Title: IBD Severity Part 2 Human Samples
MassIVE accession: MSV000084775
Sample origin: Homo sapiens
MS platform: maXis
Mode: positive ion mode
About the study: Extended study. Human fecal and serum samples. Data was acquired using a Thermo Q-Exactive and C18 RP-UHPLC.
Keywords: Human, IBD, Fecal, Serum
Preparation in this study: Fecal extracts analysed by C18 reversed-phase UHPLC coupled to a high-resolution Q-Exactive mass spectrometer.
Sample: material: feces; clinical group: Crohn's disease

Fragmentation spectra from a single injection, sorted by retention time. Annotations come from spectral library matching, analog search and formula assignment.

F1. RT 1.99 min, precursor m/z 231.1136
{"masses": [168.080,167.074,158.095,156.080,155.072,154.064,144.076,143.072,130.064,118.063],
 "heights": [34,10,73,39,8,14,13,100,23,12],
 "ann": ["C12H10N+ (loss of CH5NO2)","","C11H12N+ (loss of C2H3NO2)","C11H10N+ (loss of C2H5NO2)","","C11H8N+ (loss of C2H7NO2)","","C10H9N+•","C9H8N+ indolylmethyl (quinolinium)","C8H8N+ (loss of C5H7NO2)"]}
ID: C13H14N2O2, seen as [M+H]+. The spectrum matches Tetrahydroharman-3-carboxylic acid, CC1NC(C(=O)O)Cc2c1[nH]c1ccccc21 (MSI level 2). Isomers are not excluded.

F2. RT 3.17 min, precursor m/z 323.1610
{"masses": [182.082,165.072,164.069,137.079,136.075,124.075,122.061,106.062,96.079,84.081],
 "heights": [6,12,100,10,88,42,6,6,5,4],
 "ann": ["","","C9H10NO2+ (loss of C7H13NO3)","","C8H10NO+ (loss of C8H13NO4)","C7H10NO+ (loss of C9H13NO4)","","","C6H10N+","C5H10N+"]}
ID: Composition C16H23N2O5+; not identified further. Confidence 0.98.

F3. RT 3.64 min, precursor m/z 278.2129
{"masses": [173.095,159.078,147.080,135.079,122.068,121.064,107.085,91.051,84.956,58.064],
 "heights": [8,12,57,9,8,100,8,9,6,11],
 "ann": ["","","","C9H11O+ (loss of C8H17NO)","","C8H9O+ (loss of C9H19NO)","C8H11+ (loss of C9H17NO2)","","","C3H8N+ dimethyliminium"]}
ID: Venlafaxine, COc1ccc(C(CN(C)C)C2(O)CCCCC2)cc1; C17H27NO2, [M+H]+. No standard was run. Likely class: Phenol ethers. Confidence 0.96.
Chance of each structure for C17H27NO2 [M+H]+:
Venlafaxine, COc1ccc(C(CN(C)C)C2(O)CCCCC2)cc1 (0.96)
none of these (0.04)

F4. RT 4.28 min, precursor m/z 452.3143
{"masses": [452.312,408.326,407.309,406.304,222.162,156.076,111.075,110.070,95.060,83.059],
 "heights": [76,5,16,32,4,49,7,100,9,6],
 "ann": ["C24H42N3O5+ (precursor)","","","C23H40N3O3+ (loss of CH2O2)","","C6H10N3O2+","","C5H8N3+","C5H7N2+","C4H7N2+"]}
ID: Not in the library, but it fragments like FA 18:2 amide of histidine offset by +34.0055 = +H2O2. So [M+H]+ of C24H41N3O5. Most simply two hydroxyls across a double bond, position undetermined. The formula is firmer than the structure.

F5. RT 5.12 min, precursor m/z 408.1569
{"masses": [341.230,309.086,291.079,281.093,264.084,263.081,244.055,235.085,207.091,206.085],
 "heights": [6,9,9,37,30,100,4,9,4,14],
 "ann": ["","C17H13N2O4+ (loss of C5H9NO)","","C21H13O+ (loss of CH9N3O4)","","C16H11N2O2+ (loss of C6H11NO3)","","C15H11N2O+ (loss of C7H11NO4)","",""]}
ID: C22H22N3O5+; most likely C22H21N3O5 as [M+H]+. No structure assigned. Confidence 0.91.
Chance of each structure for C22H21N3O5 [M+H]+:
CC(C)C(NC(=O)c1cc2c([nH]c3ccccc32)c(-c2ccc(CO)o2)n1)C(=O)O (in silico) (0.23)
none of these (0.77)

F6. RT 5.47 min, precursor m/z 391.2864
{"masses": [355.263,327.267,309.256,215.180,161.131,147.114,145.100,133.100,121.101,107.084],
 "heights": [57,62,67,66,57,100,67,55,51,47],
 "ann": ["","C23H35O+ (loss of CH2O2 + H2O)","C23H33+ (loss of CH6O4)","","C12H17+","","C11H13+","C10H13+","C9H13+","C8H11+"]}
ID: C24H38O4, seen as [M+H]+. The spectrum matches 12-Ketolithocholic acid, C(CC(=O)O)C(C)C1CCC2C3CCC4CC(O)CCC4(C)C3CC(=O)C12C (MSI level 2).

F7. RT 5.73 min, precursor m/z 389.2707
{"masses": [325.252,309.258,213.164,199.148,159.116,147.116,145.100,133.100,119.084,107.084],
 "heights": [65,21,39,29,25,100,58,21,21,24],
 "ann": ["C23H33O+ (loss of CH2O2 + H2O)","","","","C12H15+","C11H15+","C11H13+","C10H13+","C9H11+","C8H11+"]}
ID: Composition C24H37O4+; not identified further. Likely class: Steroids and steroid derivatives. Confidence 1.00.

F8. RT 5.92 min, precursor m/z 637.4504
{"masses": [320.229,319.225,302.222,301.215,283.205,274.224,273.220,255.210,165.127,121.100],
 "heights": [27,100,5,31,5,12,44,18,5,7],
 "ann": ["","C20H31O3+","","C20H29O2+","","","C19H29O+","C19H27+","C11H17O+","C9H13+"]}
ID: Composition C40H61O6+; not identified further. Confidence 1.00.

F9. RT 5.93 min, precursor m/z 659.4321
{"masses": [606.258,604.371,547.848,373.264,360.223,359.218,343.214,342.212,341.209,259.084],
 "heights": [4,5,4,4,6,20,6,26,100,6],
 "ann": ["","","","","","","","","C22H29O3+",""]}
ID: Composition C40H60NaO6+; not identified further. Confidence 0.98.

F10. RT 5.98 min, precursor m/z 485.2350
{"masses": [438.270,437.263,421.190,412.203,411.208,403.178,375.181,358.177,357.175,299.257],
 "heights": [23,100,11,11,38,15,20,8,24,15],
 "ann": ["","C21H34FN6O3+ (loss of OS)","C20H28FN5O2S+•","C20H31FN3O3S+ (loss of CH3N3O)","","","","","",""]}
ID: C21H34FN6O4S+ fits the precursor and fragments; [M+H]+ of C21H33FN6O4S. Structure not assigned.

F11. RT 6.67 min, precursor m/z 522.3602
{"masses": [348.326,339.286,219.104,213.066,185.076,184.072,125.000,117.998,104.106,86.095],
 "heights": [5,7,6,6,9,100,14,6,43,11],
 "ann": ["","C21H39O3+ (loss of C5H14NO4P)","","C10H14O3P+","","C5H15NO4P+","","","C5H14NO+",""]}
ID: Level 3: LPC 18:1 | C26H52NO7P | [M+H]+.

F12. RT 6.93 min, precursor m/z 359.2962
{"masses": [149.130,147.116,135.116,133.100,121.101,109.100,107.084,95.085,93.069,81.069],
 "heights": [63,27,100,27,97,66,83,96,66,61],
 "ann": ["C11H17+","C11H15+","C10H15+","C10H13+","C9H13+","C8H13+","C8H11+","C7H11+","C7H9+","C6H9+"]}
ID: Composition C24H39O2+; not identified further. Confidence 1.00.

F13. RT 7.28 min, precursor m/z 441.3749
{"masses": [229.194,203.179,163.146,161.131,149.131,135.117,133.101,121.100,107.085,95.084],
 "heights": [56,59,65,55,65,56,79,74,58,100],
 "ann": ["C17H25+","","C12H19+","C12H17+","C11H17+","C10H15+","C10H13+","C9H13+","C8H11+","C7H11+"]}
ID: Composition C30H49O2+; not identified further. Likely class: Prenol lipids. Confidence 1.00.

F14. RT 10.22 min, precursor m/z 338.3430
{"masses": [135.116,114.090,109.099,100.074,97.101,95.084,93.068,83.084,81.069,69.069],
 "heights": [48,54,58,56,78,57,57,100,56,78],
 "ann": ["C10H15+","C6H12NO+","C8H13+","C5H10NO+","C7H13+","C7H11+","C7H9+","C6H11+","C6H9+","C5H9+"]}
ID: Tentative: FA 22:1 amide (C22H43NO, [M+H]+).
